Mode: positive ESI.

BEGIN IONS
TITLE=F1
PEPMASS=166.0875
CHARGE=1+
91.055 31 C7H7+ benzyl/tropylium
93.070 57 C7H9+ (piece *Cc1ccccc1)
103.055 999 C8H7+
104.058 126
107.049 56 C7H7O+
118.066 47 C8H8N+
119.074 52
120.081 904 C8H10N+ phenylalanine immonium
121.085 104
END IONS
Phenylalanine, C9H11NO2, [M+H]+, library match (level 2). SMILES NC(Cc1ccccc1)C(=O)O. (Carboxylic acids and derivatives). Retention time: 0.5 min.

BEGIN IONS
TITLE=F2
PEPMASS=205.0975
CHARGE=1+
91.056 90 C7H7+
115.053 336 C9H7+
116.056 87
117.059 292
118.065 854 C8H8N+ (piece *c1c[nH]c2ccccc12)
119.067 93
130.065 135 C9H8N+ indolylmethyl (quinolinium)
131.071 95
132.081 187 C9H10N+ (piece *Cc1c[nH]c2ccccc12)
142.065 312 C10H8N+
143.072 507
144.080 442 C10H10N+
145.082 89
146.060 999 C9H8NO+
147.063 104
159.091 179 C10H11N2+ tryptophan immonium
170.059 182 C11H8NO+
188.071 248 C11H10NO2+
END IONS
Tryptophan, C11H12N2O2, [M+H]+, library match (level 2). SMILES c1ccc2[nH]cc(CC(N)C(=O)O)c2c1. Compound class: Indoles and derivatives. Retention time: 1.1 min.

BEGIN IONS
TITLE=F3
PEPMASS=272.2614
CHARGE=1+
102.054 13 C4H8NO2+
104.071 119 C4H10NO2+
105.073 9
272.259 999 precursor
END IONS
Composition C16H34NO2+; not identified further. Retention time: 6.2 min.
Structure candidates for C16H33NO2 [M+H]+, most likely first: 2-(Dodecyldimethylammonio)acetate, CCCCCCCCCCCC[N+](C)(C)CC(=O)[O-] 30%; other 70%

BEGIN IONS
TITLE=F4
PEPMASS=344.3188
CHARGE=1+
93.057 47
93.073 59
94.066 67 C6H8N+
96.079 54
107.071 63 C4H11O3+
108.077 51
212.233 42
276.266 139 C19H34N+
277.267 51
278.283 515 C19H36N+
279.286 138
288.269 220
290.285 302 C20H36N+
291.282 80
306.277 312
307.278 67
308.294 999 C20H38NO+
309.295 172
END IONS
Likely formula C20H41NO3 ([M+H]+, ion C20H42NO3+). Retention time: 7.0 min.

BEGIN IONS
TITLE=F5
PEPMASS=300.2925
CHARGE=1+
104.070 153 C4H10NO2+
252.268 22 C17H34N+
282.282 16 C18H36NO+
300.289 999 precursor
END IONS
Composition C18H38NO2+; not identified further. Retention time: 7.1 min.

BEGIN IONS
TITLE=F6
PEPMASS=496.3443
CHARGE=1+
104.107 289 C5H14NO+
124.999 120 C2H6O4P+
166.062 53 C5H13NO3P+
184.073 999 C5H15NO4P+
185.076 116
186.084 38
258.111 57
313.274 41 C19H37O3+
478.330 69 C24H49NO6P+
END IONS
Lipid LPC 16:0 (C24H50NO7P, [M+H]+), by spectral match. Compound class: lysophosphatidylcholine. Retention time: 7.6 min.

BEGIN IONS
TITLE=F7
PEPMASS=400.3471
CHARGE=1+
281.247 999 C18H33O2+
282.249 204
296.294 911 C19H38NO+
297.298 266
400.347 37
END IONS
Composition C23H46NO4+; not identified further. Retention time: 7.6 min.

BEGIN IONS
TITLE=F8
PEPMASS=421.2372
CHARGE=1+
120.967 27
141.085 26
142.091 39
146.981 507 C2H5NaO4P+
147.980 36
203.043 98 C6H13NaO4P+
221.054 322 C6H15NaO5P+
222.054 37
241.179 41
321.143 702 C12H27NaO6P+
322.142 74
323.147 36
421.232 999 precursor
END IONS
Likely formula C18H39O7P ([M+Na]+, ion C18H39NaO7P+). Likely class: Organic phosphoric acids and derivatives. Retention time: 7.8 min.
Structure candidates for C18H39O7P [M+Na]+, most likely first: Tri(butoxyethyl)phosphate, CCCCOCCOP(=O)(OCCOCCCC)OCCOCCCC 17%; other 83%

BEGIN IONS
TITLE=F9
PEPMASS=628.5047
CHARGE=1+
117.091 68 C6H13O2+
133.085 999 C6H13O3+
134.090 85
141.160 74
175.094 72
177.112 626 C8H17O4+
197.226 140 C14H29+
221.137 128 C10H21O5+
285.281 140 C18H37O2+
286.284 74
309.183 83
329.306 132 C20H41O3+
371.223 77 C16H35O9+
415.254 196 C18H39O10+
523.424 73 C28H59O8+
611.470 173 C32H67O10+
612.469 130 C31H66NO10+
628.500 205 precursor
END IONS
Likely formula C32H66O10 ([M+NH4]+, ion C32H70NO10+). Likely class: Organooxygen compounds. Retention time: 9.3 min.
Structure candidates for C32H66O10 [M+NH4]+, most likely first: CCCCCCCCCCCCCCOCCOCCOCCOCCOCCOCCOCCOCCOCCO 49%; other 51%

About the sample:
Study organism: Homo sapiens
Mass spectrometer: maXis
Health: no asthma
Material: child mattress dust
Title: Mattress Dust
Tags: asthma
Accession: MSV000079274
